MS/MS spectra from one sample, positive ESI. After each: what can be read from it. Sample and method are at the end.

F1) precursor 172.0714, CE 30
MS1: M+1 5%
- >30%: 172.071 [C6H10N3O3+ (precursor)]
- 5-30%: 81.045 [C4H5N2+ (loss of C2H5NO3)] / 98.984 / 125.107 / 126.066 [C5H8N3O+ (loss of CH2O2)] / 127.050 [C5H7N2O2+ (loss of CH3NO)]
- <5%: 69.045 [C3H5N2+ (loss of C3H5NO3)] / 70.066 [C4H8N+ (loss of C2H2N2O3)] / 72.081 [C4H10N+ (loss of C2N2O3)] / 86.006 / 86.097 / 89.071 [C3H9N2O+ (loss of C3HNO2)] / 98.024 [C4H4NO2+ (loss of C2H6N2O)] / 100.112 / 111.081 / 114.001 / 125.096 / 126.091 / 154.086 / 155.045 [C6H7N2O3+ (loss of NH3)] / 156.138 / 170.057
-> Ion formula C6H10N3O3+; adduct and structure open. Estimated probability 0.99. Retention time: 596 s.

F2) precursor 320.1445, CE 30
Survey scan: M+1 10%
- >30%: 70.066 [C4H8N+] / 274.139 [C11H20N3O5+ (loss of CH2O2)]
- 5-30%: 84.081 [C5H10N+] / 116.071 [C5H10NO2+] / 129.102 [C6H13N2O+ (loss of C6H9NO6)] / 159.076 [C6H11N2O3+ (loss of C6H11NO4)] / 162.076 [C6H12NO4+ (loss of C6H10N2O3)] / 211.107 [C10H15N2O3+ (loss of C2H7NO4)] / 220.108 [C11H14N3O2+ (loss of CH8O5)] / 238.118 [C11H16N3O3+ (loss of CH6O4)] / 239.102 [C11H15N2O4+ (loss of CH7NO3)] / 256.129 [C11H18N3O4+ (loss of CH2O2 + H2O)] / 257.113 [C11H17N2O5+ (loss of CH5NO2)] / 275.143 / 302.134 [C12H20N3O6+ (loss of H2O)] / 320.145 [C12H22N3O7+ (precursor)]
- <5%: 71.069 / 113.071 [C5H9N2O+] / 115.087 / 134.081 / 187.071 / 257.133
-> Likely formula C12H21N3O7 ([M+H]+, ion C12H22N3O7+). Class: Carboxylic acids and derivatives. Estimated probability 0.96. Retention time: 597 s.

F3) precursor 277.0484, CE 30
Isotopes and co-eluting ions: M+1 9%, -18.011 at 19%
- >30%: 84.081 [C5H10N+ (loss of C4H3NO6S)] / 202.017 [C7H8NO4S+ (loss of C2H5NO2)] / 241.027 [C9H9N2O4S+ (loss of 2 H2O)] / 259.038 [C9H11N2O5S+ (loss of H2O)]
- 5-30%: 70.066 [C4H8N+] / 72.081 [C4H10N+] / 84.045 [C4H6NO+ (loss of C5H7NO5S)] / 87.045 [C4H7O2+ (loss of C5H6N2O4S)] / 114.055 [C5H8NO2+ (loss of C4H5NO4S)] / 116.071 [C5H10NO2+ (loss of C4H3NO4S)] / 129.102 [C6H13N2O+ (loss of C3O5S)] / 130.086 [C6H12NO2+ (loss of C3HNO4S)] / 140.016 [C6H6NOS+ (loss of C3H7NO5)] / 146.027 [C5H8NO2S+ (loss of C4H5NO4)] / 148.023 [C8H6NS+ (loss of CH7NO6)] / 156.011 [C6H6NO2S+ (loss of C3H7NO4)] / 159.076 [C6H11N2O3+ (loss of C3H2O3S)] / 195.113 / 213.032 [C8H9N2O3S+ (loss of CH2O2 + H2O)] / 231.043 [C8H11N2O4S+ (loss of CH2O2)] / 242.031 / 260.042
-> Ion formula probably C9H13N2O6S+. Estimated probability 0.80. Retention time: 591 s.

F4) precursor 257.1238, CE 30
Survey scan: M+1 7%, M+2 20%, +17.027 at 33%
- >30%: 83.061 [C4H7N2+ (loss of C6H10N2O4)] / 84.081 [C5H10N+ (loss of C5H7N3O4)] / 129.066 [C5H9N2O2+ (loss of C5H8N2O2)] / 130.086 [C6H12NO2+ (loss of C4H5N3O2)] / 240.097 [C10H14N3O4+ (loss of NH3)] / 257.124 [C10H17N4O4+ (precursor)]
- 5-30%: 55.019 [C3H3O+] / 70.066 [C4H8N+ (loss of C6H9N3O4)] / 84.045 [C4H6NO+ (loss of C6H11N3O3)] / 88.040 [C3H6NO2+ (loss of C7H11N3O2)] / 111.044 [C6H7O2+ (loss of C4H10N4O2)] / 126.055 [C6H8NO2+ (loss of C4H9N3O2)] / 128.082 [C5H10N3O+ (loss of C5H7NO3)] / 129.102 [C6H13N2O+ (loss of C4H4N2O3)] / 129.996 / 130.050 [C5H8NO3+ (loss of C5H9N3O)] / 147.076 [C5H11N2O3+ (loss of C5H6N2O)] / 173.156 / 212.103 [C9H14N3O3+ (loss of CH3NO)] / 214.155 / 223.143 / 255.170
-> Likely formula C10H16N4O4 ([M+H]+, ion C10H17N4O4+). Class: Carboxylic acids and derivatives. Estimated probability 0.95. Retention time: 600 s.

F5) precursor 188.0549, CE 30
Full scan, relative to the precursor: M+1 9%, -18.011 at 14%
- >30%: 114.055 [C5H8NO2+ (loss of C2H2O3)] / 142.050 [C6H8NO3+ (loss of CH2O2)]
- 5-30%: 72.081 [C4H10N+ (loss of C3O5)] / 84.045 [C4H6NO+ (loss of C3H4O4)] / 84.081 / 100.076 [C5H10NO+ (loss of C2O4)] / 143.053 / 144.011 / 170.045 [C7H8NO4+ (loss of H2O)]
- <5%: 70.066 / 73.048 / 112.076 / 116.071 / 129.102 / 129.996 / 130.086 / 140.143 / 144.102 / 171.149 / 172.096 / 186.149 / 188.055 [C7H10NO5+ (precursor)]
-> Likely formula C7H9NO5 ([M+H]+, ion C7H10NO5+). Class: Carboxylic acids and derivatives. Estimated probability 0.86. Retention time: 583 s.
Candidates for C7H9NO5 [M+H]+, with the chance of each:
- 1-(carboxymethyl)-5-oxopyrrolidine-2-carboxylic acid, O=C(O)CN1C(=O)CCC1C(=O)O, p=51%
- O=C(O)C(=O)C1CNC(C(=O)O)C1 (in silico), p=4%
- not listed, p=45%

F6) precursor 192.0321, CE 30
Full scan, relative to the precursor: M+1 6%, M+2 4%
- >30%: 146.027 [C5H8NO2S+ (loss of CH2O2)] / 192.032 [C6H10NO4S+ (precursor)]
- 5-30%: 88.040 [C3H6NO2+ (loss of C3H4O2S)] / 100.022 [C4H6NS+ (loss of C2H4O4)] / 105.001 [C3H5O2S+ (loss of C3H5NO2)] / 147.030
- <5%: 86.990 [C3H3OS+ (loss of C3H7NO3)] / 132.011 / 163.006 / 175.006
-> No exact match. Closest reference: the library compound, CC(NC(CS)C(=O)O)C(=O)O ([M+H]+ 194.0482), shifted by -2.0157 (-H2). That gives C6H9NO4S ([M+H]+). Likely change: two fewer hydrogens (one more ring or double bond). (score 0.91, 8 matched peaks). Retention time: 593 s.

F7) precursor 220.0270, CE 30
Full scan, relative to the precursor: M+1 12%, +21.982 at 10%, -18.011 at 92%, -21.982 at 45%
- >30%: 202.017 [C7H8NO4S+ (loss of H2O)]
- 5-30%: 130.050 [C5H8NO3+ (loss of C2H2O2S)] / 132.011 [C4H6NO2S+ (loss of C3H4O3)] / 148.060 [C5H10NO4+ (loss of C2OS)] / 156.011 [C6H6NO2S+ (loss of CH2O2 + H2O)] / 156.065 [C7H10NO3+ (loss of O2S)] / 174.022 [C6H8NO3S+ (loss of CH2O2)] / 174.076 / 184.006 [C7H6NO3S+ (loss of 2 H2O)] / 203.020
- <5%: 55.019 / 57.071 [C4H9+ (loss of C3HNO5S)] / 70.066 / 72.081 / 84.045 / 84.081 / 102.055 [C4H8NO2+ (loss of C3H2O3S)] / 129.066 / 138.001 / 158.027 [C6H8NO2S+ (loss of CH2O3)] / 158.081 / 185.009
-> Ion formula C7H10NO5S+; adduct and structure open. Class: Carboxylic acids and derivatives. Estimated probability 0.98. Retention time: 588 s.
Candidates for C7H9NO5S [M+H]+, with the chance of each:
- O=C(O)CC1SCC(C(=O)O)NC1=O (in silico), p=9%
- O=C(O)C=CC(=O)NC(CS)C(=O)O (in silico), p=4%
- not listed, p=87%

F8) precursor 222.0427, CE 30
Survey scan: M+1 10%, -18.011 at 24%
- >30%: 146.027 [C5H8NO2S+ (loss of C2H4O3)] / 176.037 [C6H10NO3S+ (loss of CH2O2)]
- 5-30%: 57.071 [C4H9+ (loss of C3H3NO5S)] / 58.066 [C3H8N+ (loss of C4H4O5S)] / 72.081 [C4H10N+ (loss of C3H2O5S)] / 74.007 [C2H4NS+ (loss of C5H8O5)] / 84.045 [C4H6NO+ (loss of C3H6O4S)] / 84.081 [C5H10N+ (loss of C2H2O5S)] / 86.097 [C5H12N+ (loss of C2O5S)] / 88.040 [C3H6NO2+ (loss of C4H6O3S)] / 105.001 [C3H5O2S+ (loss of C4H7NO3)] / 114.037 [C5H8NS+ (loss of C2H4O5)] / 118.050 [C4H8NO3+ (loss of C3H4O2S)] / 130.032 [C5H8NOS+ (loss of C2H4O4)] / 158.027 [C6H8NO2S+ (loss of CH2O2 + H2O)] / 160.043 [C6H10NO2S+ (loss of CH2O3)] / 160.060 [C6H10NO4+ (loss of CH2OS)] / 165.054 / 177.041 / 178.122 / 192.032 [C6H10NO4S+ (loss of CH2O)] / 222.042 [C7H12NO5S+ (precursor)]
-> Likely formula C7H11NO5S ([M+H]+, ion C7H12NO5S+). Class: Carboxylic acids and derivatives. Estimated probability 0.93. Retention time: 600 s.

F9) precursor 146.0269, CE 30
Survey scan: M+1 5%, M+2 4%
- >30%: 100.022 [C4H6NS+ (loss of CH2O2)] / 146.027 [C5H8NO2S+ (precursor)]
- 5-30%: 72.081 / 101.025 / 105.001 [C3H5O2S+ (loss of C2H3N)] / 112.112 / 128.107
- <5%: 58.996 / 74.007 / 86.990 [C3H3OS+ (loss of C2H5NO)] / 87.014 / 100.112 / 101.017 / 118.032 / 128.017 / 129.139 / 130.114 / 144.011 / 144.124
-> Ion formula C5H8NO2S+; adduct and structure open. Class: Carboxylic acids and derivatives. Estimated probability 1.00. Retention time: 601 s.
Candidates, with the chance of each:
- 2-methyl-4,5-dihydro-1,3-thiazole-4-carboxylic acid, CC1=NC(C(=O)O)CS1 as [M+H]+, p=15%
- N-acetyl-l-cysteine, CC(=O)NC(CS)C(=O)O as [M+H-H2O]+, p=7%
- 2-(ethynylamino)-3-sulfanylpropanoic acid, C#CNC(CS)C(=O)O as [M+H]+, p=4%
- 3,4-dihydro-2H-1,4-thiazine-3-carboxylic acid, O=C(O)C1CSC=CN1 as [M+H]+ (in silico), p=3%
- not listed, p=71%

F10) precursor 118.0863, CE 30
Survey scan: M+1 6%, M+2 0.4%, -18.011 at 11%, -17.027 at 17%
- >30%: 55.055 [C4H7+ (loss of CH5NO2)] / 56.050 [C3H6N+ (loss of C2H6O2)] / 100.076 [C5H10NO+ (loss of H2O)] / 101.060 [C5H9O2+ (loss of NH3)]
- 5-30%: 59.050 [C3H7O+ (loss of C2H5NO)] / 83.050 [C5H7O+ (loss of H2O + NH3)] / 102.063 / 118.086 [C5H12NO2+ (precursor)]
- <5%: 72.081 [C4H10N+ (loss of CH2O2)] / 82.066 [C5H8N+ (loss of 2 H2O)]
-> Tentative: 5-aminopentanoate (C5H11NO2, [M+H]+), NCCCCC(=O)O, or a close isomer. Could also be 3-Amino-2,2-dimethylpropanoic acid (CC(C)(CN)C(=O)O). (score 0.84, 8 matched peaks). Retention time: 584 s.

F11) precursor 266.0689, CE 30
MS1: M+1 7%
- >30%: 105.001 [C3H5O2S+ (loss of C6H11NO4)] / 177.021 [C6H9O4S+ (loss of C3H7NO2)]
- 5-30%: 70.066 [C4H8N+ (loss of C5H8O6S)] / 72.082 [C4H10N+ (loss of C5H6O6S)] / 84.081 [C5H10N+ (loss of C4H6O6S)] / 86.097 [C5H12N+ (loss of C4H4O6S)] / 95.061 / 99.044 [C5H7O2+ (loss of C4H9NO4S)] / 116.071 [C5H10NO2+ (loss of C4H6O4S)] / 122.027 [C3H8NO2S+ (loss of C6H8O4)] / 129.102 / 130.086 [C6H12NO2+ (loss of C3H4O4S)] / 132.011 [C4H6NO2S+ (loss of C5H10O4)] / 146.027 [C5H8NO2S+ (loss of C4H8O4)] / 147.113 / 148.023 [C8H6NS+ (loss of CH10O6)] / 158.957 / 178.097 / 202.053 [C8H12NO3S+ (loss of CH2O2 + H2O)] / 220.063 [C8H14NO4S+ (loss of CH2O2)] / 264.097 / 266.068 [C9H16NO6S+ (precursor)]
-> Likely formula C9H15NO6S ([M+H]+, ion C9H16NO6S+). Estimated probability 1.00. Retention time: 600 s.
Candidates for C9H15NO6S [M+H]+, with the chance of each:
- O=C(O)CCCC(NC(CS)C(=O)O)C(=O)O, p=8%
- CC(NC(CSCCC(=O)O)C(=O)O)C(=O)O (in silico), p=3%
- not listed, p=89%

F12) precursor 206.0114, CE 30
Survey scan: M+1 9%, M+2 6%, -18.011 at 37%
- >30%: 188.001 [C6H6NO4S+ (loss of H2O)] / 206.012 [C6H8NO5S+ (precursor)]
- 5-30%: 98.024 [C4H4NO2+ (loss of C2H4O3S)] / 100.022 [C4H6NS+ (loss of C2H2O5)] / 114.001 [C4H4NOS+ (loss of C2H4O4)] / 117.996 [C3H4NO2S+ (loss of C3H4O3)] / 144.011 [C5H6NO2S+ (loss of CH2O3)] / 146.027 / 156.029 [C6H6NO4+ (loss of H2OS)] / 160.006 [C5H6NO3S+ (loss of CH2O2)] / 163.053 / 189.009
- <5%: 62.991 / 70.066 / 98.006 / 116.017 / 116.071 / 133.991 [C3H4NO3S+ (loss of C3H4O2)] / 141.102 / 141.996 [C5H4NO2S+ (loss of CH2O2 + H2O)] / 144.029 [C5H6NO4+ (loss of CH2OS)] / 169.990
-> Likely formula C6H7NO5S ([M+H]+, ion C6H8NO5S+). Estimated probability 0.85. Retention time: 593 s.
Candidates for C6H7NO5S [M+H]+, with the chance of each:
- O=C(O)C1=NC(C(=O)O)CS(=O)C1 (in silico), p=20%
- not listed, p=80%

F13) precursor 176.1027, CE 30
- >30%: 115.087 [C5H11N2O+ (loss of CH3NO2)] / 130.097 [C5H12N3O+ (loss of CH2O2)] / 176.103 [C6H14N3O3+ (precursor)]
- 5-30%: 70.066 [C4H8N+ (loss of C2H6N2O3)] / 71.050 [C4H7O+ (loss of C2H7N3O2)] / 72.081 [C4H10N+ (loss of C2H4N2O3)] / 88.040 [C3H6NO2+ (loss of C3H8N2O)] / 105.001 / 112.076 / 116.034 [C4H6NO3+ (loss of C2H8N2)] / 116.071 [C5H10NO2+ (loss of CH4N2O)] / 129.996 / 130.050 [C5H8NO3+ (loss of CH6N2)] / 134.045 / 134.081 [C5H12NO3+ (loss of CH2N2)] / 157.061 / 158.081 / 160.088
- <5%: 132.011 / 157.097 / 160.097 / 174.087
-> Likely formula C6H13N3O3 ([M+H]+, ion C6H14N3O3+). Estimated probability 0.94. Retention time: 576 s.
Candidates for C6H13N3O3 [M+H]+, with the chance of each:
- 5-Guanidino-2-hydroxypentanoic acid, N=C(N)NCCCC(O)C(=O)O, p=12%
- not listed, p=88%

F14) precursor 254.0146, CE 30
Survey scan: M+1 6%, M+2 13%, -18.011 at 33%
- >30%: 55.019 [C3H3O+ (loss of C4H9NO4S2)] / 84.081 [C5H10N+ (loss of C2H2O5S2)] / 88.040 [C3H6NO2+ (loss of C4H6O3S2)] / 102.001 [C3H4NOS+ (loss of C4H8O4S)] / 126.055 [C6H8NO2+ (loss of CH4O3S2)] / 129.996 [C4H4NO2S+ (loss of C3H8O3S)] / 130.086 [C6H12NO2+ (loss of CO3S2)] / 148.006 [C4H6NO3S+ (loss of C3H6O2S)]
- 5-30%: 70.066 [C4H8N+ (loss of C3H4O5S2)] / 108.045 [C6H6NO+ (loss of CH6O4S2)] / 185.092 / 217.994 [C7H8NO3S2+ (loss of 2 H2O)] / 218.977 [C7H7O4S2+ (loss of H2O + NH3)] / 236.004 [C7H10NO4S2+ (loss of H2O)] / 236.988 [C7H9O5S2+ (loss of NH3)]
- <5%: 70.029 / 72.081 / 110.071 / 120.978 / 130.999 / 165.138 / 189.999
-> Likely formula C7H11NO5S2 ([M+H]+, ion C7H12NO5S2+). Estimated probability 0.94. Retention time: 596 s.

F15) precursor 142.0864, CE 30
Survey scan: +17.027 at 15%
- >30%: 101.060 [C5H9O2+ (loss of C2H3N)] / 123.055
- 5-30%: 53.039 [C4H5+ (loss of C3H7NO2)] / 55.055 [C4H7+ (loss of C3H5NO2)] / 56.050 [C3H6N+ (loss of C4H6O2)] / 59.050 [C3H7O+ (loss of C4H5NO)] / 68.050 [C4H6N+ (loss of C3H6O2)] / 72.081 [C4H10N+ (loss of C3H2O2)] / 81.045 / 83.050 [C5H7O+ (loss of C2H5NO)] / 84.045 [C4H6NO+ (loss of C3H6O)] / 84.081 [C5H10N+ (loss of C2H2O2)] / 95.050 [C6H7O+ (loss of CH5NO)] / 98.060 [C5H8NO+ (loss of C2H4O)] / 100.076 [C5H10NO+ (loss of C2H2O)] / 100.112 / 102.063 / 105.045 / 114.055 [C5H8NO2+ (loss of C2H4)]
- <5%: 70.066 [C4H8N+ (loss of C3H4O2)] / 85.065 / 142.086 [C7H12NO2+ (precursor)]
-> Ion formula C7H12NO2+; adduct and structure open. Estimated probability 0.99. Retention time: 579 s.

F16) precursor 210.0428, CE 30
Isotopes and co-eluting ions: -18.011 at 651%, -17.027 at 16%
- >30%: 120.995 [C3H5O3S+ (loss of C3H7NO2)] / 193.016 [C6H9O5S+ (loss of NH3)]
- 5-30%: 73.029 [C3H5O2+ (loss of C3H7NO3S)] / 90.092 [C4H12NO+ (loss of C2O4S)] / 119.016 [C4H7O2S+ (loss of C2H5NO3)] / 147.011 [C5H7O3S+ (loss of CH5NO2)] / 194.020 / 210.043 [C6H12NO5S+ (precursor)]
- <5%: 55.019 [C3H3O+ (loss of C3H9NO4S)] / 70.066 / 72.081 / 101.006 [C4H5OS+ (loss of C2H7NO4)] / 102.985 / 123.011 [C3H7O3S+ (loss of C3H5NO2)] / 138.018 / 150.066 / 155.081 / 164.037 [C5H10NO3S+ (loss of CH2O2)] / 164.070 / 168.069 / 182.045 / 193.133
-> Ion formula C6H12NO5S+; adduct and structure open. Class: Carboxylic acids and derivatives. Estimated probability 1.00. Retention time: 589 s.

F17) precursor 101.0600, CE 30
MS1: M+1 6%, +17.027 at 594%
- >30%: 55.055 [C4H7+ (loss of CH2O2)] / 56.050 / 59.050 [C3H7O+ (loss of C2H2O)] / 101.060 [C5H9O2+ (precursor)]
- 5-30%: 72.081 / 83.050 [C5H7O+ (loss of H2O)]
- <5%: 57.034 [C3H5O+ (loss of C2H4O)] / 57.054 / 82.066
-> Likely formula C5H8O2 ([M+H]+, ion C5H9O2+). Estimated probability 0.98. Retention time: 585 s.
Candidates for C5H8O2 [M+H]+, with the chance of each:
- 5-valerolactone, O=C1CCCCO1, p=36%
- 4-pentenoic acid, C=CCCC(=O)O, p=5%
- Gamma-Valerolactone, CC1CCC(=O)O1, p=5%
- Glutaraldehyde, O=CCCCC=O, p=3%
- not listed, p=51%

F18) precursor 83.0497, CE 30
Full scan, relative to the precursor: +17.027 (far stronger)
- >30%: 55.055 [C4H7+ (loss of CO)]
- 5-30%: 53.039 [C4H5+ (loss of CH2O)] / 56.058 / 83.050 [C5H7O+ (precursor)]
- <5%: 56.050
-> Ion formula C5H7O+; adduct and structure open. Estimated probability 1.00. Retention time: 582 s.

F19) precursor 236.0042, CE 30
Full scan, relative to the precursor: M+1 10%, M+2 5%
- >30%: 55.019 [C3H3O+ (loss of C4H7NO3S2)] / 74.061 [C3H8NO+ (loss of C4H2O3S2)] / 84.045 [C4H6NO+ (loss of C3H4O3S2)] / 88.040 [C3H6NO2+ (loss of C4H4O2S2)] / 102.001 [C3H4NOS+ (loss of C4H6O3S)] / 129.996 [C4H4NO2S+ (loss of C3H6O2S)] / 132.011 [C4H6NO2S+ (loss of C3H4O2S)]
- 5-30%: 58.996 [C2H3S+ (loss of C5H7NO4S)] / 70.029 [C3H4NO+ (loss of C4H6O3S2)] / 70.066 [C4H8N+ (loss of C3H2O4S2)] / 72.081 [C4H10N+ (loss of C3O4S2)] / 78.968 [CH3S2+ (loss of C6H7NO4)] / 98.024 [C4H4NO2+ (loss of C3H6O2S2)] / 120.978 [C3H5OS2+ (loss of C4H5NO3)] / 130.050 [C5H8NO3+ (loss of C2H2OS2)] / 134.045 [C4H8NO4+ (loss of C3H2S2)] / 146.027 [C5H8NO2S+ (loss of C2H2O2S)] / 146.993 [C5H7OS2+ (loss of C2H3NO3)] / 148.006 [C4H6NO3S+ (loss of C3H4OS)] / 174.022 [C6H8NO3S+ (loss of CH2OS)] / 189.033 / 202.017 [C7H8NO4S+ (loss of H2S)]
-> Ion formula probably C7H10NO4S2+. Estimated probability 0.77. Retention time: 598 s.

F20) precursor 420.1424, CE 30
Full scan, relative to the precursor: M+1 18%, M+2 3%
- >30%: 146.027 [C5H8NO2S+] / 245.095 [C10H17N2O3S+ (loss of C6H9NO5)]
- 5-30%: 72.081 [C4H10N+] / 147.030 / 148.060 [C5H10NO4+] / 246.098 / 273.090 [C11H17N2O4S+ (loss of C5H9NO4)]
- <5%: 100.022 / 100.076 / 174.022
-> Likely formula C16H25N3O8S ([M+H]+, ion C16H26N3O8S+). Class: Carboxylic acids and derivatives. Estimated probability 0.94. Retention time: 592 s.

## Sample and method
Organism: Mus musculus gut microbiota
Mass spectrometer: Thermo Q Exactive Orbitrap
Sample metadata: material: culture medium of fecal microbiota; method: HILIC positive mode; treatment: 13C-cellulose; dose: 4 g/L; time: 24 h; chromatography: HILIC; SeQuant ZIC-HILIC (150 x 2.1mm, 5um)
Data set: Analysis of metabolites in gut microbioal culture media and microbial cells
